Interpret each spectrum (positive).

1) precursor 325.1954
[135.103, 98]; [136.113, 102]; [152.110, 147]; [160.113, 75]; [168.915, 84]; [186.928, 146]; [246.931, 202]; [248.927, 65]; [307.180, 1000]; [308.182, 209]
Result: The ion is C20H25N2O2+. (p = 1.00). RT 2.3 min.

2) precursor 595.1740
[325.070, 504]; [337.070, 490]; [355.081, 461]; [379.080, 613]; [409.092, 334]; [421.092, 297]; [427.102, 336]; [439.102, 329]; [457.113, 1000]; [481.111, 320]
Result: The ion is C27H31O15+. (p = 1.00). RT 2.9 min.

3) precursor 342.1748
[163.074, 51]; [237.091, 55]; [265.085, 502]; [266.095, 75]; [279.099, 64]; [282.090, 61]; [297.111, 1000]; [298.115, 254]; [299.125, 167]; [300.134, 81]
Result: The ion is C20H24NO4+. (p = 1.00). RT 3.6 min.
Possible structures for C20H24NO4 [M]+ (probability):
  COc1cc2c(cc1O)C1Cc3ccc(OC)c(O)c3C(C2)[N+]1(C)C (in silico) (13%)
  COc1cc2c3c(c1O)-c1c(ccc(O)c1OC)CC3[N+](C)(C)CC2 (4%)
  COc1cc2c(cc1O)C1Cc3cc(OC)c(O)cc3C(C2)[N+]1(C)C (in silico) (3%)
  not listed (80%)

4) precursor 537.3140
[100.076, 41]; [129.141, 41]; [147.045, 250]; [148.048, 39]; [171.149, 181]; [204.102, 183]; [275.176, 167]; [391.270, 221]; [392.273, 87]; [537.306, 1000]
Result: Ion C30H41N4O5+, likely [M+H]+ of C30H40N4O5; structure open. (p = 0.97). RT 4.2 min.

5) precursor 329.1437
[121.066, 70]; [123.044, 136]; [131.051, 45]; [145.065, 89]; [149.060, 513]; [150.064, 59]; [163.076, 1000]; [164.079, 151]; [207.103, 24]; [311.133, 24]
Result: The ion is C19H21O5+. (p = 1.00). RT 4.3 min.
Possible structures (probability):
  1,7-bis(3,4-dihydroxyphenyl)-6-hydroxyheptan-3-one, O=C(CCc1ccc(O)c(O)c1)CCC(O)Cc1ccc(O)c(O)c1 as [M+H-H2O]+ (29%)
  Hirsutanonol, O=C(CCc1ccc(O)c(O)c1)CC(O)CCc1ccc(O)c(O)c1 as [M+H-H2O]+ (10%)
  hirsutanone, O=C(C=CCCc1ccc(O)c(O)c1)CCc1ccc(O)c(O)c1 as [M+H]+ (5%)
  not listed (56%)

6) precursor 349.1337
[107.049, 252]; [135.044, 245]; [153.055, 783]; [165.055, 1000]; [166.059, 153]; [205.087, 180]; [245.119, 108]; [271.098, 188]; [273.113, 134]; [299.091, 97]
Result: Ion C18H21O7+, likely [M+H]+ of C18H20O7; structure open. (p = 0.95). RT 5.7 min.
Possible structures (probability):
  COC1(C)C(O)C(=O)C(C)=C2Oc3c(C)c(O)cc(C)c3C(=O)OC21 as [M+H]+ (6%)
  Roseopurpurin A, COC1(C)C(O)C(O)=C(C)C(=O)C1Oc1c(C)c(O)cc(C)c1C(=O)O as [M+H-H2O]+ (5%)
  Roseopurpurin C, COC1(C)C(O)C(=O)C(C)=C2OC(=O)c3c(C)cc(O)c(C)c3OC21 as [M+H]+ (5%)
  not listed (84%)

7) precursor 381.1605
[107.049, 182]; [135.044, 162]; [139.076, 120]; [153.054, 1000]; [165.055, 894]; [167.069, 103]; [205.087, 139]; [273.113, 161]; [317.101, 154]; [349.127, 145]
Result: No confident match or formula. RT 5.7 min.

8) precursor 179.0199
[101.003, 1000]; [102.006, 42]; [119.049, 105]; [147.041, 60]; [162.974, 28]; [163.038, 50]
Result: The ion is C4H12NaO2S2+. (p = 0.93). RT 5.7 min.

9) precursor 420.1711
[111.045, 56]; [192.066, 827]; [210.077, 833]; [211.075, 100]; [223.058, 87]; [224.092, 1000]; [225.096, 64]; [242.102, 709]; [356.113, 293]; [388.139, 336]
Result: Ion C21H26NO8+, likely [M+H]+ of C21H25NO8; structure open. Likely class: Benzene and substituted derivatives. (p = 0.98). RT 5.9 min.
Possible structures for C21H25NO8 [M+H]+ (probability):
  COC(=O)C1=C(C)N=C(C)C(C(=O)OC)C1c1cc(C(=O)OC)c(OC)cc1OC (11%)
  not listed (89%)

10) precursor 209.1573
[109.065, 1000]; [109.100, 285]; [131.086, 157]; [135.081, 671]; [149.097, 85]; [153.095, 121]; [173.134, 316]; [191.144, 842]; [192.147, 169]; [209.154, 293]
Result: The ion is C13H21O2+. (p = 0.92). RT 6.0 min.

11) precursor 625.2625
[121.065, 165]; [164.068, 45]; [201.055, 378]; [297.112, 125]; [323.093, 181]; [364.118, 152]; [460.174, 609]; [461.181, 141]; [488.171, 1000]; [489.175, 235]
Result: Ion C36H37N2O8+, likely [M+H]+ of C36H36N2O8; structure open. (p = 0.98). RT 6.4 min.
Possible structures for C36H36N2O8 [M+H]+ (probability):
  Cannabisin D, COc1cc(C2c3cc(O)c(OC)cc3C=C(C(=O)NCCc3ccc(O)cc3)C2C(=O)NCCc2ccc(O)cc2)ccc1O (11%)
  COc1cc(C2c3cc(O)c(OC)cc3C(=CC(=O)NCCc3ccc(O)cc3)C2C(=O)NCCc2ccc(O)cc2)ccc1O (5%)
  Grossamide or its isomer, COc1cc(C2Oc3c(OC)cc(C=CC(=O)NCCc4ccc(O)cc4)cc3C2C(=O)NCCc2ccc(O)cc2)ccc1O (3%)
  COc1cc(C=C(C(=O)NCCc2ccc(O)cc2)C(=Cc2ccc(O)c(OC)c2)C(=O)NCCc2ccc(O)cc2)ccc1O (3%)
  not listed (78%)

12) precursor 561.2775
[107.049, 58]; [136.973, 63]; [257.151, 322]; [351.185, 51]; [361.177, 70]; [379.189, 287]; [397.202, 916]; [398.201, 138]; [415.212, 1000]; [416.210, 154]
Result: Ion C30H41O10+, likely [M+H]+ of C30H40O10; structure open. Likely class: Steroids and steroid derivatives. (p = 0.90). RT 6.5 min.

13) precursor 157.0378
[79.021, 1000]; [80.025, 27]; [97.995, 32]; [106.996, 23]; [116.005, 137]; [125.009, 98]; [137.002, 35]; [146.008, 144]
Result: The ion is C4H13O2S2+. (p = 0.97). RT 6.7 min.

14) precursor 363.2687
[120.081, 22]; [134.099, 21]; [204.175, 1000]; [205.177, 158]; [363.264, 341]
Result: Ion C21H35N2O3+, likely [M+H]+ of C21H34N2O3; structure open. Likely class: Carboxylic acids and derivatives. (p = 0.99). RT 6.7 min.
Possible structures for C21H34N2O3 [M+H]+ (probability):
  CCCCCCNC(Cc1ccccc1)C(=O)NC(CC(C)C)C(=O)O (in silico) (12%)
  not listed (88%)

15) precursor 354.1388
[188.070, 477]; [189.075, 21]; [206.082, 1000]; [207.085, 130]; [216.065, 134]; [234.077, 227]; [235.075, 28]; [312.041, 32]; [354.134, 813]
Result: The ion is C20H20NO5+. (p = 1.00). RT 7.1 min.

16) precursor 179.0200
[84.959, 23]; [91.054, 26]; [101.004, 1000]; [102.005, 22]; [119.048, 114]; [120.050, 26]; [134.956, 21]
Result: The ion is C4H12NaO2S2+. (p = 0.93). RT 7.4 min.

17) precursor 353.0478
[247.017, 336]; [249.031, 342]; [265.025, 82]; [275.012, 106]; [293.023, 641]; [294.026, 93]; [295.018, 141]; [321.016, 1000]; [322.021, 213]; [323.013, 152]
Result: Ion C16H14ClO7+, likely [M+H]+ of C16H13ClO7; structure open. (p = 0.99). RT 8.4 min.
Possible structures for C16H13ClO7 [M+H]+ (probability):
  Chloromonilinic acid B, COC(=O)Cc1c(C(Cl)=CC(=O)O)oc2cc(C)cc(O)c2c1=O (18%)
  not listed (82%)

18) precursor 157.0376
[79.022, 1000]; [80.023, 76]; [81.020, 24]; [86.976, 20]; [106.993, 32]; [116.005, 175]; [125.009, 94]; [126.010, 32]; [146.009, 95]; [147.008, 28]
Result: The ion is C4H13O2S2+. (p = 0.97). RT 9.0 min.

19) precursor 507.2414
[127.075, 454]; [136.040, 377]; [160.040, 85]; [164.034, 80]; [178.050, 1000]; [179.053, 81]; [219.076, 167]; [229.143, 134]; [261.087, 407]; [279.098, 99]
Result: Ion C25H35N2O9+, likely [M+H]+ of C25H34N2O9; structure open. (p = 0.99). RT 9.0 min.
Possible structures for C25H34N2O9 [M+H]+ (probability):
  CCC(C)C(=O)OC1C(C)OC(=O)C(NC(=O)c2cccc(NC(C)=O)c2O)C(C)OC(=O)C1CC (in silico) (11%)
  CCC1C(=O)OC(C)C(NC(=O)c2cccc(NC(C)=O)c2O)C(=O)OC(C)C1OC(=O)CC(C)C (in silico) (9%)
  not listed (80%)

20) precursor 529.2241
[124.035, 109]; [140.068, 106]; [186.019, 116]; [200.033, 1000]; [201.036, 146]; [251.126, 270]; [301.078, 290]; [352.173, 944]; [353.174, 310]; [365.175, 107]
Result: Ion C25H34N2NaO9+, likely [M+Na]+ of C25H34N2O9; structure open. (p = 0.95). RT 9.0 min.
Possible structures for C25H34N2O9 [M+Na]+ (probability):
  CCC(C)C(=O)OC1C(C)OC(=O)C(NC(=O)c2cccc(NC(C)=O)c2O)C(C)OC(=O)C1CC (in silico) (10%)
  CCC1C(=O)OC(C)C(NC(=O)c2cccc(NC(C)=O)c2O)C(=O)OC(C)C1OC(=O)CC(C)C (in silico) (10%)
  not listed (80%)

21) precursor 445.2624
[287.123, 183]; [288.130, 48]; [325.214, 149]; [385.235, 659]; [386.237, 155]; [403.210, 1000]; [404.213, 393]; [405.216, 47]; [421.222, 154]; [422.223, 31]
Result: Ion C24H38NaO6+, likely [M+Na]+ of C24H38O6; structure open. (p = 0.90). RT 9.5 min.

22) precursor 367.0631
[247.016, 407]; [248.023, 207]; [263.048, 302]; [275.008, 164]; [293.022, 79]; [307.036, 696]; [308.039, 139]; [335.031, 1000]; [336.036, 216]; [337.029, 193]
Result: Ion C17H16ClO7+, likely [M+H]+ of C17H15ClO7; structure open. (p = 0.90). RT 9.9 min.

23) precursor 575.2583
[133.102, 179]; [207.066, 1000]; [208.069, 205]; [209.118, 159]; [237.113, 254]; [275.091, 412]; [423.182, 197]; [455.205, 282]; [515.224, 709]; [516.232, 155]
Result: Level 4: C33H35FN2O6 | [M+H]+. RT 10.2 min.

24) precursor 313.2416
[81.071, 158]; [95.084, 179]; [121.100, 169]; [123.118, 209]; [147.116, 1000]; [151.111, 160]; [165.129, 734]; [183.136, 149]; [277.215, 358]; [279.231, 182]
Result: The ion is C18H33O4+. (p = 0.99). RT 10.5 min.

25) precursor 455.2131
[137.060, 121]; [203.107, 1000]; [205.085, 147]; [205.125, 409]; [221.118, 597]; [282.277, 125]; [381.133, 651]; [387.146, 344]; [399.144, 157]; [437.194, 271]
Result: The ion is C26H31O7+. Likely class: Isoflavonoids. (p = 0.99). RT 10.5 min.

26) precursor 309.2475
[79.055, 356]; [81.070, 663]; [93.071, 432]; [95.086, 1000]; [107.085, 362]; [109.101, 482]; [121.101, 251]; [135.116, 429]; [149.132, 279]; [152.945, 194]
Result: The ion is C19H33O3+. (p = 1.00). RT 10.6 min.

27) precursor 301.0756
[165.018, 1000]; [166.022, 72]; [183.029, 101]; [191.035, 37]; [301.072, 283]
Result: The ion is C16H13O6+. (p = 1.00). RT 11.1 min.

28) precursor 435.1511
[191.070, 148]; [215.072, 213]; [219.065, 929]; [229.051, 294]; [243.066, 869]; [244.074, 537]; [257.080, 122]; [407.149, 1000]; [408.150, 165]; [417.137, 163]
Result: Formula C18H20ClFN8O2 ([M+H]+), rings plus double bonds: 12. No structure assigned. RT 11.3 min.

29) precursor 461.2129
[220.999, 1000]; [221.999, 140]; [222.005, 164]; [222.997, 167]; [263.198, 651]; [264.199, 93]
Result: Ion C24H35ClNaO5+, likely [M+Na]+ of C24H35ClO5; structure open. Likely class: Prenol lipids. (p = 0.97). RT 12.2 min.
Possible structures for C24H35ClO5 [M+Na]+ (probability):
  COC(C)(C)C(O)CCC(C)=CCCC(C)=CCc1c(O)c(Cl)c(C)c(C=O)c1O (23%)
  CC(=CCc1c(O)c(Cl)c(C)c(C=O)c1O)CCC=C(C)CCCC(O)C(C)(C)O (in silico) (12%)
  not listed (65%)

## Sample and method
Acquired on: Maxis II HD Bruker q-TOF
Preparation in this study: Natural product library plate 15 injected at 5 or 10 uL; Bruker Maxis II HD q-TOF, data-dependent MS/MS with varied filtering windows.
Material: NIH natural products library plate 15
Method: filtering window 3 Da
Project: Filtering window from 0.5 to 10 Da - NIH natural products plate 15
